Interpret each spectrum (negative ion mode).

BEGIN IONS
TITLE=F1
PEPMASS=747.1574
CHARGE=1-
161.0246 100 C9H5O3-
179.0352 32 C9H7O4-
135.0454 29 C8H7O2-
359.0772 20 C18H15O8-
181.0508 19 C9H9O4-
133.0297 18 C8H5O2-
72.9931 14 C2HO3-
343.0827 14 C18H15O7-
197.0456 9 C9H9O5-
166.0272 8
138.0325 4
149.0247 4
137.0247 4
121.0299 3
123.0455 3
151.0402 3
162.0276 2
END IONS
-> C37H31O17-; most likely C37H32O17 as [M-H]-. No structure assigned. (p = 0.98). Collision energy 27.5.

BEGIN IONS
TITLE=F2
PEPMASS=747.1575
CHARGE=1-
351.0512 100 C19H11O7-
549.1043 43 C28H21O12-
336.0276 37
185.0246 32
335.0201 23
321.0407 22
369.0618 20 C19H13O8-
135.0455 15 C8H7O2-
109.0296 15 C6H5O2-
293.0457 13 C17H9O5-
295.0249 11
295.0607 10 C17H11O5-
325.0720 10 C18H13O6-
72.9931 10 C2HO3-
309.0407 10 C17H9O6-
124.0169 10
339.0514 9 C18H11O7-
319.0244 8
179.0356 8 C9H7O4-
197.0456 8 C9H9O5-
310.0482 7
294.0527 7
END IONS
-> C37H31O17-; most likely C37H32O17 as [M-H]-. No structure assigned. (p = 0.97). Collision energy 27.5.

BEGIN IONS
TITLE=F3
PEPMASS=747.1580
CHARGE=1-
135.0454 100 C8H7O2-
161.0246 73 C9H5O3-
133.0298 42 C8H5O2-
567.1146 39 C28H23O13-
387.0724 36 C19H15O9-
179.0351 30 C9H7O4-
523.1252 19 C27H23O11-
359.0779 18 C18H15O8-
72.9931 17 C2HO3-
177.0198 16 C9H5O4-
134.0378 12 C8H6O2-•
197.0457 11 C9H9O5-
109.0297 10 C6H5O2-
160.0166 8
123.0454 8 C7H7O2-
149.0246 8 C8H5O3-
151.0402 7 C8H7O3-
181.0510 7 C9H9O4-
343.0828 6 C18H15O7-
105.0346 5 C7H5O-
585.1239 5 C28H25O14-
137.0244 5 C7H5O3-
END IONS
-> The ion is C37H31O17-. (p = 0.99). Collision energy 27.5.

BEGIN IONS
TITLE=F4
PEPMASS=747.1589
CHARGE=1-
161.0246 100 C9H5O3-
133.0297 62 C8H5O2-
359.0775 48 C18H15O8-
135.0454 34 C8H7O2-
179.0352 31 C9H7O4-
177.0194 30 C9H5O4-
72.9932 27 C2HO3-
181.0509 23 C9H9O4-
585.1250 19 C28H25O14-
423.0938 19 C19H19O11-
197.0460 18 C9H9O5-
547.1918 18
149.0247 15 C8H5O3-
548.1938 13
151.0403 13 C8H7O3-
105.0348 13 C7H5O-
109.0298 10 C6H5O2-
123.0454 9 C7H7O2-
59.0138 9 C2H3O2-
121.0298 9 C7H5O2-
503.1987 8
193.0150 7 C9H5O5-
END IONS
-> C37H31O17-; most likely C37H32O17 as [M-H]-. No structure assigned. (p = 0.96). Collision energy 27.5.

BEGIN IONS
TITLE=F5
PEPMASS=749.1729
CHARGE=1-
313.0721 100 C17H13O6-
357.0618 42 C18H13O8-
72.9931 33 C2HO3-
295.0614 30 C17H11O5-
555.1147 25 C27H23O13-
135.0454 18 C8H7O2-
191.0352 17 C10H7O4-
161.0246 16 C9H5O3-
147.0454 16 C9H7O2-
109.0296 14 C6H5O2-
137.0246 14 C7H5O3-
587.1407 14 C28H27O14-
277.0508 13 C17H9O4-
149.0610 10 C9H9O2-
331.0826 9 C17H15O7-
269.0824 9 C16H13O4-
267.0662 9 C16H11O4-
163.0404 8 C9H7O3-
257.0821 8 C15H13O4-
175.0402 7 C10H7O3-
179.0350 5 C9H7O4-
314.0755 5
END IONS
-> C37H33O17-; most likely C37H34O17 as [M-H]-. No structure assigned. (p = 0.96). Collision energy 27.5.

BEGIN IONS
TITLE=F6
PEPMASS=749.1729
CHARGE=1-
161.0246 100 C9H5O3-
197.0458 46 C9H9O5-
135.0453 39 C8H7O2-
72.9931 32 C2HO3-
313.0720 29 C17H13O6-
359.0778 28 C18H15O8-
179.0352 25 C9H7O4-
133.0298 25 C8H5O2-
295.0614 22 C17H11O5-
191.0352 19 C10H7O4-
389.0882 17 C19H17O9-
123.0453 15 C7H7O2-
357.0623 13 C18H13O8-
109.0295 12 C6H5O2-
339.0517 9 C18H11O7-
162.0281 8
321.0402 8
148.0172 8
555.1169 8 C27H23O13-
149.0609 7 C9H9O2-
277.0509 7 C17H9O4-
175.0402 7 C10H7O3-
END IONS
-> C37H33O17-; most likely C37H34O17 as [M-H]-. No structure assigned. (p = 0.80). Collision energy 27.5.

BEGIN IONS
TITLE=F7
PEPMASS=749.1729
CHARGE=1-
313.0721 100 C17H13O6-
357.0618 42 C18H13O8-
72.9931 33 C2HO3-
295.0614 30 C17H11O5-
555.1147 25 C27H23O13-
135.0454 18 C8H7O2-
191.0352 17 C10H7O4-
161.0246 16 C9H5O3-
147.0454 16 C9H7O2-
109.0296 14 C6H5O2-
137.0246 14 C7H5O3-
587.1407 14 C28H27O14-
277.0508 13 C17H9O4-
149.0610 10 C9H9O2-
331.0826 9 C17H15O7-
269.0824 9 C16H13O4-
267.0662 9 C16H11O4-
163.0404 8 C9H7O3-
257.0821 8 C15H13O4-
175.0402 7 C10H7O3-
179.0350 5 C9H7O4-
314.0755 5
END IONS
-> C37H33O17-; most likely C37H34O17 as [M-H]-. No structure assigned. (p = 0.96). Collision energy 27.5.

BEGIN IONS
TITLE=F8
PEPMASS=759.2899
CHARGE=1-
592.2305 100 C31H34N3O9-
560.2041 87 C30H30N3O8-
683.2732 67 C37H39N4O9- (loss of C2H4O3)
293.0941 48 C17H13N2O3-
59.0138 40 C2H3O2-
161.0247 35 C9H5O3-
134.0613 30 C8H8NO-
337.0831 24 C18H13N2O5-
639.2843 17 C36H39N4O7-
516.2161 16
279.0776 16 C16H11N2O3-
122.0613 12 C7H8NO-
715.2982 12 C38H43N4O10- (loss of CO2)
546.1905 12
294.1010 12 C17H14N2O3-•
265.0985 12 C16H13N2O2-
593.2343 12
278.0689 11
133.0295 11 C8H5O2-
277.0985 10 C17H13N2O2-
607.2554 10
285.1257 10 C16H17N2O3-
END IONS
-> C39H43N4O12-; most likely C39H44N4O12 as [M-H]-. No structure assigned. (p = 0.94). Collision energy 27.5.
